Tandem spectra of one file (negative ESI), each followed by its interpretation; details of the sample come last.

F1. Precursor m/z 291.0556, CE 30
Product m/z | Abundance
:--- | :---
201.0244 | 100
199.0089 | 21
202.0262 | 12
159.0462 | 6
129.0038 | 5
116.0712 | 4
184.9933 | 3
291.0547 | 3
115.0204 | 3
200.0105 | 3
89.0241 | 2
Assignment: No annotation. tR 0.4 min.

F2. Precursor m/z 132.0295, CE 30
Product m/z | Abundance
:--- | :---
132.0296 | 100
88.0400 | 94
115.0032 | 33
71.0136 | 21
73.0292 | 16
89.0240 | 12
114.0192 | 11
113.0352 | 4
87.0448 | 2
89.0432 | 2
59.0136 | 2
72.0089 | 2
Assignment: Composition C4H6NO4-; not identified further. Likely class: Carboxylic acids and derivatives. Estimated probability 1.00. tR 0.5 min.
Assigned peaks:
- m/z 71.0136 C3H3O2- (loss of CH3NO2)
- m/z 73.0292 C3H5O2- (loss of CHNO2)
- m/z 88.0400 C3H6NO2- (loss of CO2)
- m/z 89.0240 C3H5O3- (loss of HNCO)
- m/z 114.0192 C4H4NO3- (loss of H2O)
- m/z 115.0032 C4H3O4- (loss of NH3)
- m/z 132.0296 precursor

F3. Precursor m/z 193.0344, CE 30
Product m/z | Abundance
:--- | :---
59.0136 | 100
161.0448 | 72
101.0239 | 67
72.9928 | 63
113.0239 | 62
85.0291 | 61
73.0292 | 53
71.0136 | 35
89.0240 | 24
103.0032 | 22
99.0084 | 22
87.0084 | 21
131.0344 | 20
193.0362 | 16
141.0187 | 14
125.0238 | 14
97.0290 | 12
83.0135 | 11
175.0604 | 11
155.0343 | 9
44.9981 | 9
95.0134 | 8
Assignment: Composition C6H9O7-; not identified further. Estimated probability 1.00. tR 0.5 min.
Assigned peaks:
- m/z 44.9981 CHO2-
- m/z 59.0136 C2H3O2-
- m/z 71.0136 C3H3O2-
- m/z 72.9928 C2HO3-
- m/z 73.0292 C3H5O2-
- m/z 83.0135 C4H3O2-
- m/z 85.0291 C4H5O2-
- m/z 87.0084 C3H3O3-
- m/z 89.0240 C3H5O3-
- m/z 95.0134 C5H3O2- (loss of CH6O5)
- m/z 97.0290 C5H5O2- (loss of CH4O5)
- m/z 99.0084 C4H3O3- (loss of C2H6O4)
- m/z 101.0239 C4H5O3- (loss of C2H4O4)
- m/z 103.0032 C3H3O4- (loss of C3H6O3)
- m/z 113.0239 C5H5O3- (loss of CH4O4)
- m/z 131.0344 C5H7O4- (loss of CH2O3)
- m/z 193.0362 precursor

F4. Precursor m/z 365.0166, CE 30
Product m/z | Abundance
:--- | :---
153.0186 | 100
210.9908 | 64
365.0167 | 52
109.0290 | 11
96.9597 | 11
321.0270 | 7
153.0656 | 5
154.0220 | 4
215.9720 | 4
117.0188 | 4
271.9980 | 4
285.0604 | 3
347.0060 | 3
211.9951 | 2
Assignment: Composition C12H13O11S-; not identified further. Estimated probability 1.00. tR 0.5 min.
Assigned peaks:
- m/z 96.9597 HO4S-
- m/z 109.0290 C6H5O2-
- m/z 153.0186 C7H5O4-
- m/z 210.9908 C5H7O7S-
- m/z 321.0270 C11H13O9S- (loss of CO2)
- m/z 365.0167 precursor

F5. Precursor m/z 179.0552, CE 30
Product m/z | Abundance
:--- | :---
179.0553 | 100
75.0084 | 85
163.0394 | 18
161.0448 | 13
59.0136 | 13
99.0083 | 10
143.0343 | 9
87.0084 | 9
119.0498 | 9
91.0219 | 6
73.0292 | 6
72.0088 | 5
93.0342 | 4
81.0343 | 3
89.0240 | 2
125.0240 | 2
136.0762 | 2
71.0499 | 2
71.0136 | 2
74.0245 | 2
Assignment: Composition C6H11O6-; not identified further. Estimated probability 1.00. tR 0.5 min.
Assigned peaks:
- m/z 59.0136 C2H3O2-
- m/z 73.0292 C3H5O2-
- m/z 75.0084 C2H3O3-
- m/z 87.0084 C3H3O3- (loss of C3H8O3)
- m/z 99.0083 C4H3O3- (loss of C2H8O3)
- m/z 143.0343 C6H7O4- (loss of 2 H2O)
- m/z 161.0448 C6H9O5- (loss of H2O)
- m/z 179.0553 precursor

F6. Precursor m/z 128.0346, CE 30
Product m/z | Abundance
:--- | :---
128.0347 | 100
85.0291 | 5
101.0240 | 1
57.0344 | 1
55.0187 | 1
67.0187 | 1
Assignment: Composition C5H6NO3-; not identified further. May be an in-source fragment. Estimated probability 1.00. tR 0.5 min.
Assigned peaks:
- m/z 55.0187 C3H3O- (loss of C2H3NO2)
- m/z 57.0344 C3H5O- (loss of C2HNO2)
- m/z 67.0187 C4H3O- (loss of CH3NO2)
- m/z 85.0291 C4H5O2- (loss of HNCO)
- m/z 101.0240 C4H5O3- (loss of HCN)
- m/z 128.0347 precursor

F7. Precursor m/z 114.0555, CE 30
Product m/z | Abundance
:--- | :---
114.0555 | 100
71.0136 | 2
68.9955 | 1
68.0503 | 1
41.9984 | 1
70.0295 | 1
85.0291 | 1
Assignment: Composition C5H8NO2-; not identified further. Likely class: Carboxylic acids and derivatives. Estimated probability 1.00. tR 0.5 min.
Assigned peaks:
- m/z 41.9984 CNO- (loss of C4H8O)
- m/z 68.0503 C4H6N- (loss of CH2O2)
- m/z 70.0295 C3H4NO- (loss of C2H4O)
- m/z 71.0136 C3H3O2- (loss of C2H5N)
- m/z 85.0291 C4H5O2- (loss of CH3N)
- m/z 114.0555 precursor

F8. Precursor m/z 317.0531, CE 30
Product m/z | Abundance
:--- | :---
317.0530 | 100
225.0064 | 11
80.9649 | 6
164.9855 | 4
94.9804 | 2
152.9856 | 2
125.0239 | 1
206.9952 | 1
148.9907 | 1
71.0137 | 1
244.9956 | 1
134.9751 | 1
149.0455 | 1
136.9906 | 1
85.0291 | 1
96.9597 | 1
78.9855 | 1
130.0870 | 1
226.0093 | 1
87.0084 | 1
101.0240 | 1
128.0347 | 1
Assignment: Likely formula C9H18O10S ([M-H]-, ion C9H17O10S-). Estimated probability 0.98. tR 0.5 min.
Assigned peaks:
- m/z 71.0137 C3H3O2-
- m/z 78.9855 CH3O2S-
- m/z 80.9649 HO3S-
- m/z 85.0291 C4H5O2-
- m/z 87.0084 C3H3O3-
- m/z 94.9804 CH3O3S-
- m/z 96.9597 HO4S-
- m/z 101.0240 C4H5O3-
- m/z 125.0239 C6H5O3-
- m/z 134.9751 C3H3O4S-
- m/z 136.9906 C3H5O4S-
- m/z 148.9907 C4H5O4S-
- m/z 149.0455 C5H9O5-
- m/z 152.9856 C3H5O5S-
- m/z 164.9855 C4H5O5S-
- m/z 206.9952 C6H7O6S-
- m/z 225.0064 C6H9O7S- (loss of C3H8O3)
- m/z 244.9956 C5H9O9S- (loss of C4H8O)
- m/z 317.0530 precursor
Chance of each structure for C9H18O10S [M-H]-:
- O=S(=O)(O)CC1OC(OCC(O)CO)C(O)C(O)C1O: 44%
- O=S(=O)(O)CC1OC(OC(CO)CO)C(O)C(O)C1O: 19%
- not listed: 37%

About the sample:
Sample origin: Medicago sativa (alfalfa silage)
MS platform: Thermo Orbitrap Exploris 120
Preparation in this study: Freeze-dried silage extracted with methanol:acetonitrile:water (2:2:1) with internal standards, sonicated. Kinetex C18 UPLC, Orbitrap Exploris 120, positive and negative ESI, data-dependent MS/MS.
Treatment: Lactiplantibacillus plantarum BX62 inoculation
Method: negative mode
Material: alfalfa silage
Sample metadata: factor: BX62 inoculation; sample source: BX62 Silage
Project: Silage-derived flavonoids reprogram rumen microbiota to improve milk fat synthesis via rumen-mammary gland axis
